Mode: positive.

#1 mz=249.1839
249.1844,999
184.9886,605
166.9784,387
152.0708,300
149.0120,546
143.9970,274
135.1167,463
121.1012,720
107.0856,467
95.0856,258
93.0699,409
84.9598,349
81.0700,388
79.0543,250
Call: The ion is C16H25O2+. Retention time: 354 s.
Assigned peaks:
  m/z 79.0543 C6H7+
  m/z 81.0700 C6H9+
  m/z 93.0699 C7H9+
  m/z 95.0856 C7H11+
  m/z 107.0856 C8H11+
  m/z 121.1012 C9H13+
  m/z 135.1167 C10H15+
  m/z 249.1844 C16H25O2+ precursor

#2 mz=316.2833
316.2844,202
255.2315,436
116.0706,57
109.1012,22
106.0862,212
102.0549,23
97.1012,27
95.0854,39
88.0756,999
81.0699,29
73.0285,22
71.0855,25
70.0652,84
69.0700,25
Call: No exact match. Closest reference: Lauryl diethanolamide, CCCCCCCCCCCC(=O)N(CCO)CCO ([M+H]+ 288.2533), shifted by +28.0313 (+C2H4). Likely C18H37NO3, observed as [M+H]+. Likely change: C2H4 more (chain two carbons longer, or two methyls). The formula is firmer than the structure. Retention time: 366 s.
Assigned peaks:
  m/z 69.0700 C5H9+
  m/z 70.0652 C4H8N+
  m/z 71.0855 C5H11+
  m/z 73.0285 C3H5O2+
  m/z 81.0699 C6H9+
  m/z 88.0756 C4H10NO+
  m/z 95.0854 C7H11+
  m/z 97.1012 C7H13+
  m/z 106.0862 C4H12NO2+
  m/z 109.1012 C8H13+
  m/z 255.2315 C16H31O2+ loss of C2H7NO
  m/z 316.2844 C18H38NO3+ precursor

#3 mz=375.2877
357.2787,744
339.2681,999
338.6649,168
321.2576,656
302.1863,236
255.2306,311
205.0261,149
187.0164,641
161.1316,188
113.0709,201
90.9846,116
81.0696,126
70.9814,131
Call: The ion is C24H39O3+. Likely class: Steroids and steroid derivatives. Retention time: 368 s.
Assigned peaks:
  m/z 81.0696 C6H9+
  m/z 161.1316 C12H17+
  m/z 321.2576 C24H33+ loss of 3 H2O
  m/z 339.2681 C24H35O+ loss of 2 H2O
  m/z 357.2787 C24H37O2+ loss of H2O

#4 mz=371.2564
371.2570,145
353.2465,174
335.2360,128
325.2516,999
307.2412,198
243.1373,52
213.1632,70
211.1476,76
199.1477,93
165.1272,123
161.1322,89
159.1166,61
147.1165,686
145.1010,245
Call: The ion is C24H35O3+. Likely class: Steroids and steroid derivatives. May be an in-source fragment. Retention time: 376 s.
Assigned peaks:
  m/z 145.1010 C11H13+
  m/z 147.1165 C11H15+
  m/z 159.1166 C12H15+
  m/z 161.1322 C12H17+
  m/z 165.1272 C11H17O+
  m/z 199.1477 C15H19+
  m/z 211.1476 C16H19+
  m/z 213.1632 C16H21+
  m/z 243.1373 C16H19O2+
  m/z 307.2412 C23H31+ loss of CH2O2 + H2O
  m/z 325.2516 C23H33O+ loss of CH2O2
  m/z 335.2360 C24H31O+ loss of 2 H2O
  m/z 353.2465 C24H33O2+ loss of H2O
  m/z 371.2570 C24H35O3+ precursor

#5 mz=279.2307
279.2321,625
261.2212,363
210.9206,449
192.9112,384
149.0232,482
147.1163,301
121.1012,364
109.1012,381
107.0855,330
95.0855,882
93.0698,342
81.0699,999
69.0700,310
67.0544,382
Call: The ion is C18H31O2+. Likely class: Fatty Acyls. Retention time: 381 s.
Assigned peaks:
  m/z 67.0544 C5H7+
  m/z 69.0700 C5H9+
  m/z 81.0699 C6H9+
  m/z 93.0698 C7H9+
  m/z 95.0855 C7H11+
  m/z 107.0855 C8H11+
  m/z 109.1012 C8H13+
  m/z 121.1012 C9H13+
  m/z 147.1163 C11H15+
  m/z 261.2212 C18H29O+ loss of H2O
  m/z 279.2321 C18H31O2+ precursor

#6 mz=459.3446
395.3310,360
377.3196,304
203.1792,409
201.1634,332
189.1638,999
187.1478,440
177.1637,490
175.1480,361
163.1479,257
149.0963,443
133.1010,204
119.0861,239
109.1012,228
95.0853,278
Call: Likely formula C29H46O4 ([M+H]+, ion C29H47O4+). Likely class: Prenol lipids. Retention time: 390 s.
Assigned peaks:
  m/z 95.0853 C7H11+
  m/z 109.1012 C8H13+
  m/z 119.0861 C9H11+
  m/z 133.1010 C10H13+
  m/z 149.0963 C10H13O+
  m/z 163.1479 C12H19+
  m/z 175.1480 C13H19+
  m/z 177.1637 C13H21+
  m/z 187.1478 C14H19+
  m/z 189.1638 C14H21+
  m/z 201.1634 C15H21+
  m/z 203.1792 C15H23+
  m/z 377.3196 C28H41+ loss of CH6O4
  m/z 395.3310 C28H43O+ loss of CH2O2 + H2O

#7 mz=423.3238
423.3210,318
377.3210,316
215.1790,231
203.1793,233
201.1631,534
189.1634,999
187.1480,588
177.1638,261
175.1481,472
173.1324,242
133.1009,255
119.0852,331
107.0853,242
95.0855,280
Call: The ion is C29H43O2+. Likely class: Prenol lipids. Retention time: 391 s.
Assigned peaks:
  m/z 95.0855 C7H11+
  m/z 107.0853 C8H11+
  m/z 119.0852 C9H11+
  m/z 133.1009 C10H13+
  m/z 173.1324 C13H17+
  m/z 175.1481 C13H19+
  m/z 177.1638 C13H21+
  m/z 187.1480 C14H19+
  m/z 189.1634 C14H21+
  m/z 201.1631 C15H21+
  m/z 203.1793 C15H23+
  m/z 215.1790 C16H23+
  m/z 377.3210 C28H41+ loss of CH2O2
  m/z 423.3210 C29H43O2+ precursor

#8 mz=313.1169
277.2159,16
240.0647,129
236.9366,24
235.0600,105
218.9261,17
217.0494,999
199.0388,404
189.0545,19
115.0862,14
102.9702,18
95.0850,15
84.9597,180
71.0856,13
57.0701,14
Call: Formula only (level 4): C17H16N2O4, [M+H]+. Retention time: 403 s.
Assigned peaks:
  m/z 199.0388 C12H7O3+
  m/z 217.0494 C12H9O4+ loss of C5H8N2
  m/z 240.0647 C14H10NO3+ loss of C3H7NO

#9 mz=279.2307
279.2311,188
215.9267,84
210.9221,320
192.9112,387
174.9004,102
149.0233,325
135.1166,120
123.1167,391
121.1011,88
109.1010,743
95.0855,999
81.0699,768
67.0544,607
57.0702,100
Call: The ion is C18H31O2+. Likely class: Fatty Acyls. Retention time: 415 s.
Assigned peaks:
  m/z 57.0702 C4H9+
  m/z 67.0544 C5H7+
  m/z 81.0699 C6H9+
  m/z 95.0855 C7H11+
  m/z 109.1010 C8H13+
  m/z 121.1011 C9H13+
  m/z 123.1167 C9H15+
  m/z 135.1166 C10H15+
  m/z 279.2311 C18H31O2+ precursor

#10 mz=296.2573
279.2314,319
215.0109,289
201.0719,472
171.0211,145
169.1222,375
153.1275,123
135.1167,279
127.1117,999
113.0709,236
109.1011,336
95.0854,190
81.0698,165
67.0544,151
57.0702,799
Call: The ion is C18H34NO2+. Retention time: 417 s.
Assigned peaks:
  m/z 57.0702 C4H9+
  m/z 67.0544 C5H7+
  m/z 81.0698 C6H9+
  m/z 95.0854 C7H11+
  m/z 109.1011 C8H13+
  m/z 127.1117 C8H15O+
  m/z 135.1167 C10H15+
  m/z 153.1275 C10H17O+
  m/z 169.1222 C10H17O2+
  m/z 279.2314 C18H31O2+ loss of NH3

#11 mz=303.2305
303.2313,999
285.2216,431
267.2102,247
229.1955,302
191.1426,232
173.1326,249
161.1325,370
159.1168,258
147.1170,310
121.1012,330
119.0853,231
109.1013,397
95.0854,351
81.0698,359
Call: The ion is C20H31O2+. Retention time: 422 s.
Assigned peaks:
  m/z 81.0698 C6H9+
  m/z 95.0854 C7H11+
  m/z 109.1013 C8H13+
  m/z 119.0853 C9H11+
  m/z 121.1012 C9H13+
  m/z 147.1170 C11H15+
  m/z 159.1168 C12H15+
  m/z 161.1325 C12H17+
  m/z 173.1326 C13H17+
  m/z 191.1426 C13H19O+
  m/z 229.1955 C17H25+ loss of C3H6O2
  m/z 267.2102 C20H27+ loss of 2 H2O
  m/z 285.2216 C20H29O+ loss of H2O
  m/z 303.2313 C20H31O2+ precursor

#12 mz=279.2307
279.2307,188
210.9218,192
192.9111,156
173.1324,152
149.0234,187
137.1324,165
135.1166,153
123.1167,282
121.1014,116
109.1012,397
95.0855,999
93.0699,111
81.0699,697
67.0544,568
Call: The ion is C18H31O2+. Retention time: 423 s.
Assigned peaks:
  m/z 67.0544 C5H7+
  m/z 81.0699 C6H9+
  m/z 93.0699 C7H9+
  m/z 95.0855 C7H11+
  m/z 109.1012 C8H13+
  m/z 121.1014 C9H13+
  m/z 123.1167 C9H15+
  m/z 135.1166 C10H15+
  m/z 137.1324 C10H17+
  m/z 279.2307 C18H31O2+ precursor

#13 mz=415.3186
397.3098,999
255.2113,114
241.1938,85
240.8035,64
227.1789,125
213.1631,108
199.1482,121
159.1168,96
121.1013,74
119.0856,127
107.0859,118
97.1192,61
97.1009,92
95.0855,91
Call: The ion is C27H43O3+. Likely class: Steroids and steroid derivatives. Retention time: 444 s.
Assigned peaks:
  m/z 95.0855 C7H11+
  m/z 97.1009 C7H13+
  m/z 107.0859 C8H11+
  m/z 119.0856 C9H11+
  m/z 121.1013 C9H13+
  m/z 159.1168 C12H15+
  m/z 199.1482 C15H19+
  m/z 213.1631 C16H21+
  m/z 227.1789 C17H23+
  m/z 255.2113 C19H27+
  m/z 397.3098 C27H41O2+ loss of H2O

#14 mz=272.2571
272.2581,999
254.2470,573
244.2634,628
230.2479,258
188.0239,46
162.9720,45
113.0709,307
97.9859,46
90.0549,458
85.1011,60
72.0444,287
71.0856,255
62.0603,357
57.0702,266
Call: N-acylethanolamine; NAE 14:0; C16H33NO2; [M+H]+. Branching and the place of the chain on the backbone are not determined. Retention time: 445 s.
Assigned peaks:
  m/z 57.0702 C4H9+
  m/z 62.0603 C2H8NO+
  m/z 71.0856 C5H11+
  m/z 72.0444 C3H6NO+
  m/z 85.1011 C6H13+
  m/z 90.0549 C3H8NO2+
  m/z 230.2479 C14H32NO+ loss of C2H2O
  m/z 244.2634 C15H34NO+ loss of CO
  m/z 254.2470 C16H32NO+ loss of H2O
  m/z 272.2581 C16H34NO2+ precursor

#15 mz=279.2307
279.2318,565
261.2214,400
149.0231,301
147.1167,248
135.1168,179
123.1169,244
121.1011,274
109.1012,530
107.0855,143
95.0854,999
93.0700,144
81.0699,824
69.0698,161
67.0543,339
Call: The ion is C18H31O2+. Likely class: Fatty Acyls. Retention time: 449 s.
Assigned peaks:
  m/z 67.0543 C5H7+
  m/z 69.0698 C5H9+
  m/z 81.0699 C6H9+
  m/z 93.0700 C7H9+
  m/z 95.0854 C7H11+
  m/z 107.0855 C8H11+
  m/z 109.1012 C8H13+
  m/z 121.1011 C9H13+
  m/z 123.1169 C9H15+
  m/z 135.1168 C10H15+
  m/z 147.1167 C11H15+
  m/z 261.2214 C18H29O+ loss of H2O
  m/z 279.2318 C18H31O2+ precursor

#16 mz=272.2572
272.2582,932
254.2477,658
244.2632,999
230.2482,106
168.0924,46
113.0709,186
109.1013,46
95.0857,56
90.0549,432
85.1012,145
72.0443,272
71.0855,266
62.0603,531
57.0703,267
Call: [M+H]+ of NAE 14:0, C16H33NO2 (rule-based lipid annotation). Branching and the place of the chain on the backbone are not determined. Retention time: 451 s.
Assigned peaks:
  m/z 57.0703 C4H9+
  m/z 62.0603 C2H8NO+
  m/z 71.0855 C5H11+
  m/z 72.0443 C3H6NO+
  m/z 85.1012 C6H13+
  m/z 90.0549 C3H8NO2+
  m/z 95.0857 C7H11+
  m/z 109.1013 C8H13+
  m/z 230.2482 C14H32NO+ loss of C2H2O
  m/z 244.2632 C15H34NO+ loss of CO
  m/z 254.2477 C16H32NO+ loss of H2O
  m/z 272.2582 C16H34NO2+ precursor

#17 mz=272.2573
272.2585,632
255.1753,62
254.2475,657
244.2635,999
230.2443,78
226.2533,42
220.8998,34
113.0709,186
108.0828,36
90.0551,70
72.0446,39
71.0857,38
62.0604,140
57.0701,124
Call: Likely formula C16H33NO2 ([M+H]+, ion C16H34NO2+). Retention time: 458 s.
Assigned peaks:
  m/z 57.0701 C4H9+
  m/z 62.0604 C2H8NO+
  m/z 90.0551 C3H8NO2+
  m/z 226.2533 C15H32N+ loss of CH2O2
  m/z 244.2635 C15H34NO+ loss of CO
  m/z 254.2475 C16H32NO+ loss of H2O
  m/z 272.2585 C16H34NO2+ precursor

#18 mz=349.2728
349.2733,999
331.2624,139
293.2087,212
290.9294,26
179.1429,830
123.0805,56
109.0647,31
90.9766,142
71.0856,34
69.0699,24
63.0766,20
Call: The ion is C22H37O3+. Retention time: 460 s.
Assigned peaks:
  m/z 71.0856 C5H11+
  m/z 123.0805 C8H11O+
  m/z 179.1429 C12H19O+
  m/z 331.2624 C22H35O2+ loss of H2O
  m/z 349.2733 C22H37O3+ precursor

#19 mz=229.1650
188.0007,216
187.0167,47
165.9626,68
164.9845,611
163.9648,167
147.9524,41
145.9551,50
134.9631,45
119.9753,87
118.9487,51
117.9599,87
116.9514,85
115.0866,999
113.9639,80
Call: The ion is C10H21N4O2+. Retention time: 466 s.
Assigned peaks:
  m/z 115.0866 C5H11N2O+

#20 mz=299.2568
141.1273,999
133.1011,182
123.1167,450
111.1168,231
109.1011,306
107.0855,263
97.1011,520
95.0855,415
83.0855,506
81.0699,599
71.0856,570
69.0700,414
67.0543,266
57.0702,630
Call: The ion is C18H35O3+. Likely class: Fatty Acyls. Retention time: 474 s.
Assigned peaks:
  m/z 57.0702 C4H9+
  m/z 67.0543 C5H7+
  m/z 69.0700 C5H9+
  m/z 71.0856 C5H11+
  m/z 81.0699 C6H9+
  m/z 83.0855 C6H11+
  m/z 95.0855 C7H11+
  m/z 97.1011 C7H13+
  m/z 107.0855 C8H11+
  m/z 109.1011 C8H13+
  m/z 111.1168 C8H15+
  m/z 123.1167 C9H15+
  m/z 133.1011 C10H13+
  m/z 141.1273 C9H17O+

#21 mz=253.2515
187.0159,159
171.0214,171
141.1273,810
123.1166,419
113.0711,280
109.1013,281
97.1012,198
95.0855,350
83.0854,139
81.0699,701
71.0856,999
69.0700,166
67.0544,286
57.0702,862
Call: The ion is C17H33O+. Retention time: 475 s.
Assigned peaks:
  m/z 57.0702 C4H9+
  m/z 67.0544 C5H7+
  m/z 69.0700 C5H9+
  m/z 71.0856 C5H11+
  m/z 81.0699 C6H9+
  m/z 83.0854 C6H11+
  m/z 95.0855 C7H11+
  m/z 97.1012 C7H13+
  m/z 109.1013 C8H13+
  m/z 123.1166 C9H15+
  m/z 141.1273 C9H17O+

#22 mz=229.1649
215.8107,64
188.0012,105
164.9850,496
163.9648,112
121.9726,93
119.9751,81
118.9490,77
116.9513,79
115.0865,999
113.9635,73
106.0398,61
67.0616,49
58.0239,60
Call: The ion is C10H21N4O2+. Retention time: 483 s.
Assigned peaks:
  m/z 106.0398 C5H4N3+
  m/z 115.0865 C5H11N2O+

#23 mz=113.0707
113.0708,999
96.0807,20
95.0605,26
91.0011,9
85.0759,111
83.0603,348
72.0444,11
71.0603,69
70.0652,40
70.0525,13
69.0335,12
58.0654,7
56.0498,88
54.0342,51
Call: The ion is C5H9N2O+. Retention time: 484 s.
Assigned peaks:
  m/z 54.0342 C3H4N+ loss of C2H5NO
  m/z 56.0498 C3H6N+ loss of C2H3NO
  m/z 70.0652 C4H8N+ loss of HNCO
  m/z 71.0603 C3H7N2+ loss of C2H2O
  m/z 83.0603 C4H7N2+ loss of CH2O
  m/z 85.0759 C4H9N2+ loss of CO
  m/z 95.0605 C5H7N2+ loss of H2O
  m/z 113.0708 C5H9N2O+ precursor

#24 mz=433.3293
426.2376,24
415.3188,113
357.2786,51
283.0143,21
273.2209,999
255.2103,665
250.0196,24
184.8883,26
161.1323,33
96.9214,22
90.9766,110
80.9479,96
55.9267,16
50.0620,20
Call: The ion is C27H45O4+. Retention time: 492 s.
Assigned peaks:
  m/z 255.2103 C19H27+
  m/z 273.2209 C19H29O+
  m/z 357.2786 C24H37O2+ loss of C3H8O2
  m/z 415.3188 C27H43O3+ loss of H2O

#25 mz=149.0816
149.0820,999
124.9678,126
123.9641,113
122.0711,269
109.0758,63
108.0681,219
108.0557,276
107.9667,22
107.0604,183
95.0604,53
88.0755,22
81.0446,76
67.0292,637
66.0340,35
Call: The ion is C7H9N4+. Retention time: 496 s.
Assigned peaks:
  m/z 66.0340 C4H4N+ loss of C3H5N3
  m/z 67.0292 C3H3N2+ loss of C4H6N2
  m/z 81.0446 C4H5N2+ loss of C3H4N2
  m/z 95.0604 C5H7N2+ loss of C2H2N2
  m/z 107.0604 C6H7N2+ loss of CH2N2
  m/z 108.0557 C5H6N3+ loss of C2H3N
  m/z 108.0681 C6H8N2+•
  m/z 109.0758 C6H9N2+ loss of CN2
  m/z 122.0711 C6H8N3+ loss of HCN
  m/z 149.0820 C7H9N4+ precursor

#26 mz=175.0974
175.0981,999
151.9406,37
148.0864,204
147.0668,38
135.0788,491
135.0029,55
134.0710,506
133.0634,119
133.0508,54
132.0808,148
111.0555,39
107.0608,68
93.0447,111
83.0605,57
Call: The ion is C9H11N4+. Retention time: 496 s.
Assigned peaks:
  m/z 83.0605 C4H7N2+ loss of C5H4N2
  m/z 93.0447 C5H5N2+ loss of C4H6N2
  m/z 107.0608 C6H7N2+ loss of C3H4N2
  m/z 133.0508 C6H5N4+ loss of C3H6
  m/z 133.0634 C7H7N3+•
  m/z 134.0710 C7H8N3+ loss of C2H3N
  m/z 135.0788 C7H9N3+•
  m/z 147.0668 C7H7N4+ loss of C2H4
  m/z 148.0864 C8H10N3+ loss of HCN
  m/z 175.0981 C9H11N4+ precursor

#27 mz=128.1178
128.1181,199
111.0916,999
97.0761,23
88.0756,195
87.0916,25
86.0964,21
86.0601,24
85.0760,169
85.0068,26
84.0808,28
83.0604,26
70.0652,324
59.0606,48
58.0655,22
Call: The ion is C6H14N3+. Retention time: 497 s.
Assigned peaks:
  m/z 59.0606 C2H7N2+ loss of C4H7N
  m/z 70.0652 C4H8N+ loss of C2H6N2
  m/z 85.0760 C4H9N2+ loss of C2H5N
  m/z 111.0916 C6H11N2+ loss of NH3
  m/z 128.1181 C6H14N3+ precursor
Candidates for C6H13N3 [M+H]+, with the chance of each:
  2-(2-methyl-4,5-dihydroimidazol-1-yl)ethanamine, CC1=NCCN1CCN, p=23%
  (2-methyl-1,4,5,6-tetrahydropyrimidin-6-yl)methanamine, CC1=NCCC(CN)N1, p=12%
  other, p=65%

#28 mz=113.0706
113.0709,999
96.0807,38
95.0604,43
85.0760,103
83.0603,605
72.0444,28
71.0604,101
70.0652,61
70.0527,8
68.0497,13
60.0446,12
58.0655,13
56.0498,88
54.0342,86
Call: The ion is C5H9N2O+. Retention time: 498 s.
Assigned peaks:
  m/z 54.0342 C3H4N+ loss of C2H5NO
  m/z 56.0498 C3H6N+ loss of C2H3NO
  m/z 70.0652 C4H8N+ loss of HNCO
  m/z 71.0604 C3H7N2+ loss of C2H2O
  m/z 72.0444 C3H6NO+ loss of C2H3N
  m/z 83.0603 C4H7N2+ loss of CH2O
  m/z 85.0760 C4H9N2+ loss of CO
  m/z 95.0604 C5H7N2+ loss of H2O
  m/z 113.0709 C5H9N2O+ precursor

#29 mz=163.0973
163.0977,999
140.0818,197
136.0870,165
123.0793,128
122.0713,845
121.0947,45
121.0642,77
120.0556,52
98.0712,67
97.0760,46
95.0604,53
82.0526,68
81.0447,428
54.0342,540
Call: The ion is C8H11N4+. Retention time: 504 s.
Assigned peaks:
  m/z 54.0342 C3H4N+
  m/z 81.0447 C4H5N2+ loss of C4H6N2
  m/z 95.0604 C5H7N2+ loss of C3H4N2
  m/z 97.0760 C5H9N2+ loss of C3H2N2
  m/z 98.0712 C4H8N3+ loss of C4H3N
  m/z 120.0556 C6H6N3+ loss of C2H5N
  m/z 122.0713 C6H8N3+ loss of C2H3N
  m/z 123.0793 C6H9N3+•
  m/z 136.0870 C7H10N3+ loss of HCN
  m/z 163.0977 C8H11N4+ precursor

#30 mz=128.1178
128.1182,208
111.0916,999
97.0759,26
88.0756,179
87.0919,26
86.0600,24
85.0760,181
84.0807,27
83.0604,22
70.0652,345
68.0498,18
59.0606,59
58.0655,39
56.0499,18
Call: The ion is C6H14N3+. Retention time: 504 s.
Assigned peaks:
  m/z 59.0606 C2H7N2+ loss of C4H7N
  m/z 70.0652 C4H8N+ loss of C2H6N2
  m/z 85.0760 C4H9N2+ loss of C2H5N
  m/z 111.0916 C6H11N2+ loss of NH3
  m/z 128.1182 C6H14N3+ precursor
Candidates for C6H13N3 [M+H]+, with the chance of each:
  2-(2-methyl-4,5-dihydroimidazol-1-yl)ethanamine, CC1=NCCN1CCN, p=10%
  other, p=90%

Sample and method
Source: Gorilla gorilla
Mass spectrometer: Q Exactive
This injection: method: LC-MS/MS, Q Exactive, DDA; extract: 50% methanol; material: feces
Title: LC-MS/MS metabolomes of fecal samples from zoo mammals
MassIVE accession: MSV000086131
